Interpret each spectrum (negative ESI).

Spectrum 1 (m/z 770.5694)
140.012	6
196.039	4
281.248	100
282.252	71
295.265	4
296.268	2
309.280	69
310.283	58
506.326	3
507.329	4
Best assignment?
Level 3: PE 18:1_20:1 | C43H82NO8P | [M-H]-. Chain lengths come from the fragments; sn-positions and double-bond positions are open. RT = 15.7 min Collision energy 30.
Assigned peaks: 140.012 C2H7NO4P- | 196.039 C5H11NO5P- | 281.248 C18H33O2- | 295.265 C19H35O2- | 309.280 C20H37O2-

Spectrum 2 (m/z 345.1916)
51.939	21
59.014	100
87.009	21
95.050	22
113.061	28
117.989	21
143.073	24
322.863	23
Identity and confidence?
The ion is C17H29O7-. RT = 15.7 min Collision energy 30.
Assigned peaks: 59.014 C2H3O2- | 87.009 C3H3O3- | 95.050 C6H7O- | 113.061 C6H9O2-

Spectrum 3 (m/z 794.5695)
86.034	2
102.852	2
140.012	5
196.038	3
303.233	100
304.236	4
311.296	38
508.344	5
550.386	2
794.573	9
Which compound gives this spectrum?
Head-group and chain ions give phosphatidylethanolamine: PE 20:0_20:4, C45H82NO8P, [M-H]-. RT = 15.7 min Collision energy 30.
Assigned peaks: 140.012 C2H7NO4P- | 303.233 C20H31O2- | 311.296 C20H39O2- | 794.573 precursor

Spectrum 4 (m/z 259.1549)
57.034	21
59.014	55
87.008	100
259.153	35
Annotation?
The ion is C13H23O5-. RT = 15.7 min Collision energy 30.
Assigned peaks: 57.034 C3H5O- | 59.014 C2H3O2- | 87.008 C3H3O3- (C10H20O2 lost) | 259.153 precursor

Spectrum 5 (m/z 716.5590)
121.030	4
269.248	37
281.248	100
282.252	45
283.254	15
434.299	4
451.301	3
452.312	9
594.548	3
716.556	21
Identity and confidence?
Ion C40H79NO7P-, likely [M-H]- of C40H80NO7P; structure open. Likely class: Glycerophospholipids. RT = 15.8 min Collision energy 30.
Assigned peaks: 269.248 C17H33O2- | 281.248 C18H33O2- | 716.556 precursor

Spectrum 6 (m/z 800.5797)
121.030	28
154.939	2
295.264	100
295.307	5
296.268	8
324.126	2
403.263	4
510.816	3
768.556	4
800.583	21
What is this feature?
Unassigned. RT = 15.7 min Collision energy 30.

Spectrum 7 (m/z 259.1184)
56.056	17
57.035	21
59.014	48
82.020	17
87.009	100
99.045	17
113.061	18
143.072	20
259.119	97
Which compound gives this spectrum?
The ion is C12H19O6-. RT = 15.7 min Collision energy 30.
Assigned peaks: 57.035 C3H5O- | 59.014 C2H3O2- | 87.009 C3H3O3- (C9H16O3 lost) | 99.045 C5H7O2- (C7H12O4 lost) | 113.061 C6H9O2- (C6H10O4 lost) | 143.072 C7H11O3- (C5H8O3 lost) | 259.119 precursor

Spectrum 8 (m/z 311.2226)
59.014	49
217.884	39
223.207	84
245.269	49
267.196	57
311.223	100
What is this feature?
The ion is C18H31O4-. RT = 15.7 min Collision energy 30.
Assigned peaks: 59.014 C2H3O2- | 223.207 C15H27O- (C3H4O3 lost) | 267.196 C16H27O3- (C2H4O lost) | 311.223 precursor

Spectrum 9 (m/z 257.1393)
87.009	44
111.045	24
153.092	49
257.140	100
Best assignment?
The ion is C13H21O5-. RT = 15.7 min Collision energy 30.
Assigned peaks: 87.009 C3H3O3- (C10H18O2 lost) | 111.045 C6H7O2- (C7H14O3 lost) | 153.092 C9H13O2- (C4H8O3 lost) | 257.140 precursor

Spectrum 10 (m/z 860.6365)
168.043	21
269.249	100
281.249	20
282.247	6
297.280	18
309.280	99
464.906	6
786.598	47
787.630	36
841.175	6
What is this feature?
Lipid: PC 17:0_20:1 (C45H88NO8P, [M+CH3COO]-). RT = 15.8 min Collision energy 30.
Assigned peaks: 168.043 C4H11NO4P- | 269.249 C17H33O2- | 281.249 C18H33O2- | 297.280 C19H37O2- | 309.280 C20H37O2-

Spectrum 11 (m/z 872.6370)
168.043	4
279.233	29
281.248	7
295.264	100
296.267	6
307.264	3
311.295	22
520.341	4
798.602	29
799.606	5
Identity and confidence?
[M+CH3COO]- of PC 19:1_19:1, C46H88NO8P (rule-based lipid annotation). RT = 15.8 min Collision energy 30.
Assigned peaks: 279.233 C18H31O2- | 281.248 C18H33O2- | 295.264 C19H35O2- | 311.295 C20H39O2- | 798.602 C45H85NO8P- (C3H6O2 lost)

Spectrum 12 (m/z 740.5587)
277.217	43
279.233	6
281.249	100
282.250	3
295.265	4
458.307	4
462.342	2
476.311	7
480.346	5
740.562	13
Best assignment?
Best ion formula, uncertain: C42H79NO7P-. RT = 15.7 min Collision energy 30.
Assigned peaks: 277.217 C18H29O2- | 279.233 C18H31O2- | 281.249 C18H33O2- | 480.346 C24H51NO6P- | 740.562 precursor

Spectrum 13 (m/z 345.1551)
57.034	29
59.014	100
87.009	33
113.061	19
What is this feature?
The ion is C16H25O8-. RT = 15.7 min Collision energy 30.
Assigned peaks: 57.034 C3H5O- | 59.014 C2H3O2- | 87.009 C3H3O3- | 113.061 C6H9O2-

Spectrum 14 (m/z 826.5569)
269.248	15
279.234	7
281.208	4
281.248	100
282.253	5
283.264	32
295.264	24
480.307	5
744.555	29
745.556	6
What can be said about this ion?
No confident match or formula. RT = 15.8 min Collision energy 30.

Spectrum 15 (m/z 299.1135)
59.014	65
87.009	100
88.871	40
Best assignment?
The ion is C14H19O7-. RT = 15.8 min Collision energy 30.
Assigned peaks: 59.014 C2H3O2- | 87.009 C3H3O3-

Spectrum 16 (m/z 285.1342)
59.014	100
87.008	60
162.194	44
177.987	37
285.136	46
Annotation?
The ion is C14H21O6-. RT = 15.7 min Collision energy 30.
Assigned peaks: 59.014 C2H3O2- | 87.008 C3H3O3- (C11H18O3 lost) | 285.136 precursor

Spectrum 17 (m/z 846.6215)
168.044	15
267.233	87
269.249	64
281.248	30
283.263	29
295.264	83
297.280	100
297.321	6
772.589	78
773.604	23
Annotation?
phosphatidylcholine; PC 36:1; C44H86NO8P; [M+CH3COO]-. RT = 15.7 min Collision energy 30.
Assigned peaks: 168.044 C4H11NO4P- | 267.233 C17H31O2- | 269.249 C17H33O2- | 281.248 C18H33O2- | 283.263 C18H35O2- | 295.264 C19H35O2- | 297.280 C19H37O2-

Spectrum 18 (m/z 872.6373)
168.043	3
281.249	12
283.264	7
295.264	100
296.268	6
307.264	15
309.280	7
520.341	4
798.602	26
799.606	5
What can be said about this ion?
phosphatidylcholine; PC 19:1_19:1; C46H88NO8P; [M+CH3COO]-. RT = 15.7 min Collision energy 30.
Assigned peaks: 281.249 C18H33O2- | 283.264 C18H35O2- | 295.264 C19H35O2- | 307.264 C20H35O2- | 309.280 C20H37O2- | 798.602 C45H85NO8P- (C3H6O2 lost)

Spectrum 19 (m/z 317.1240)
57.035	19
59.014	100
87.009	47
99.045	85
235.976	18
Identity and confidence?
The ion is C14H21O8-. RT = 15.7 min Collision energy 30.
Assigned peaks: 57.035 C3H5O- | 59.014 C2H3O2- | 87.009 C3H3O3- | 99.045 C5H7O2-

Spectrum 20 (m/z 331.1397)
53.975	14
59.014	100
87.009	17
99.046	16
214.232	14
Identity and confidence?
The ion is C15H23O8-. RT = 15.8 min Collision energy 30.
Assigned peaks: 59.014 C2H3O2- | 87.009 C3H3O3- | 99.046 C5H7O2-

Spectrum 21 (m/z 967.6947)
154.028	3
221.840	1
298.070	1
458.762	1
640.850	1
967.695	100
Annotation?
Unknown. RT = 15.7 min Collision energy 30.

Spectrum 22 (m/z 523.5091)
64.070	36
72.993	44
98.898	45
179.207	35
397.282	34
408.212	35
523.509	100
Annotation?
Not annotated. RT = 15.7 min Collision energy 30.

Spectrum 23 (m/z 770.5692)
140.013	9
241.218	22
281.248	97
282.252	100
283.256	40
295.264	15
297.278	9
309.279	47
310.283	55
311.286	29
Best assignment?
Head-group and chain ions give phosphatidylethanolamine: PE 18:1_20:1, C43H82NO8P, [M-H]-. RT = 15.8 min Collision energy 30.
Assigned peaks: 241.218 C15H29O2- | 281.248 C18H33O2- | 295.264 C19H35O2- | 309.279 C20H37O2-

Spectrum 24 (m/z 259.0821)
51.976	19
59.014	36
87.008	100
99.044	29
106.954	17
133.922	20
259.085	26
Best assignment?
The ion is C11H15O7-. RT = 15.7 min Collision energy 30.
Assigned peaks: 59.014 C2H3O2- | 87.008 C3H3O3- (C8H12O4 lost) | 99.044 C5H7O2- (C6H8O5 lost) | 259.085 precursor

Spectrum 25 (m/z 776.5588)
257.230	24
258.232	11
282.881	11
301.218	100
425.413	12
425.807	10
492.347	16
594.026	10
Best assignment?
Not annotated. RT = 15.8 min Collision energy 30.

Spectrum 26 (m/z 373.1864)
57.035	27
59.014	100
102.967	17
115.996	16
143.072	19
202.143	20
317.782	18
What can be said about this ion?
The ion is C18H29O8-. RT = 15.7 min Collision energy 30.
Assigned peaks: 57.035 C3H5O- | 59.014 C2H3O2- | 143.072 C7H11O3-

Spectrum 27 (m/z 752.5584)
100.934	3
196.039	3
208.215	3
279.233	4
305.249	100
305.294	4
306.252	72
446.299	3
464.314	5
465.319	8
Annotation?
Ion C43H79NO7P-, likely [M-H]- of C43H80NO7P; structure open. Likely class: Glycerophospholipids. RT = 15.8 min Collision energy 30.
Assigned peaks: 305.249 C20H33O2- | 464.314 C23H47NO6P-

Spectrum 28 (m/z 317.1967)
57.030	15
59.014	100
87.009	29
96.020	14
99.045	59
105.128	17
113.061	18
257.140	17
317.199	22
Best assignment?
The ion is C16H29O6-. RT = 15.7 min Collision energy 30.
Assigned peaks: 59.014 C2H3O2- | 87.009 C3H3O3- | 99.045 C5H7O2- | 113.061 C6H9O2- | 257.140 C13H21O5- (C3H8O lost) | 317.199 precursor

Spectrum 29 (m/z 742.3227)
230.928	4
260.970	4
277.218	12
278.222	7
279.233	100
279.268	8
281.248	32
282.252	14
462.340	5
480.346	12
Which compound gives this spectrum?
Unknown. RT = 15.7 min Collision energy 30.

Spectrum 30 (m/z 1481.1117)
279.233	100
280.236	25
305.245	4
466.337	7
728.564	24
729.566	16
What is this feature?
Not annotated. RT = 15.8 min Collision energy 30.

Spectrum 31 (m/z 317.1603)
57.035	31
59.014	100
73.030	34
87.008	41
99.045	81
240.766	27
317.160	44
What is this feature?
The ion is C15H25O7-. RT = 15.7 min Collision energy 30.
Assigned peaks: 57.035 C3H5O- | 59.014 C2H3O2- | 73.030 C3H5O2- | 87.008 C3H3O3- | 99.045 C5H7O2- | 317.160 precursor

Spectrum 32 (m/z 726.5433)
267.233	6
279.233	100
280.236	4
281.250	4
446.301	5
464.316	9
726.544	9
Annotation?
Ion C41H77NO7P-, likely [M-H]- of C41H78NO7P; structure open. RT = 15.7 min Collision energy 30.
Assigned peaks: 267.233 C17H31O2- | 279.233 C18H31O2- | 464.316 C23H47NO6P- | 726.544 precursor

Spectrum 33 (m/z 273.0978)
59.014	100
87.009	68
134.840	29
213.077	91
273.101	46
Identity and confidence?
The ion is C12H17O7-. RT = 15.7 min Collision energy 30.
Assigned peaks: 59.014 C2H3O2- | 87.009 C3H3O3- (C9H14O4 lost) | 213.077 C10H13O5- (C2H4O2 lost) | 273.101 precursor

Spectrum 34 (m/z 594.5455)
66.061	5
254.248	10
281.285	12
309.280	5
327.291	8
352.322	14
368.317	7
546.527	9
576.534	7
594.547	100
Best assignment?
The ion is C37H72NO4-. RT = 15.8 min Collision energy 30.
Assigned peaks: 254.248 C16H32NO- | 281.285 C19H37O- | 309.280 C20H37O2- | 327.291 C20H39O3- | 352.322 C22H42NO2- | 368.317 C22H42NO3- | 594.547 precursor

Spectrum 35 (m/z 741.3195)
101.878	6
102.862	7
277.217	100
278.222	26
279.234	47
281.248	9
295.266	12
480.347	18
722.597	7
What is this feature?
No confident match or formula. RT = 15.7 min Collision energy 30.

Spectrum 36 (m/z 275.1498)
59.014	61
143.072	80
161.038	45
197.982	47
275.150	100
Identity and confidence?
The ion is C13H23O6-. RT = 15.7 min Collision energy 30.
Assigned peaks: 59.014 C2H3O2- | 143.072 C7H11O3- (C6H12O3 lost) | 275.150 precursor

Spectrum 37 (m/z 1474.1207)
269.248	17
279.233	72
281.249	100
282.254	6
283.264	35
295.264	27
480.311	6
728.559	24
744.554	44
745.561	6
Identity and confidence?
Unassigned. RT = 15.8 min Collision energy 30.

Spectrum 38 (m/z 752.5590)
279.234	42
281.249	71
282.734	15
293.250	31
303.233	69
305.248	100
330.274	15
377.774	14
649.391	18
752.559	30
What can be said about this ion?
Ion C43H79NO7P-, likely [M-H]- of C43H80NO7P; structure open. RT = 15.7 min Collision energy 30.
Assigned peaks: 279.234 C18H31O2- | 281.249 C18H33O2- | 303.233 C20H31O2- | 305.248 C20H33O2- | 752.559 precursor

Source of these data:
Instrument: Thermo Orbitrap ID-X Tribrid
Method: negative mode lipidomics, C18
Run type: pooled QC
Run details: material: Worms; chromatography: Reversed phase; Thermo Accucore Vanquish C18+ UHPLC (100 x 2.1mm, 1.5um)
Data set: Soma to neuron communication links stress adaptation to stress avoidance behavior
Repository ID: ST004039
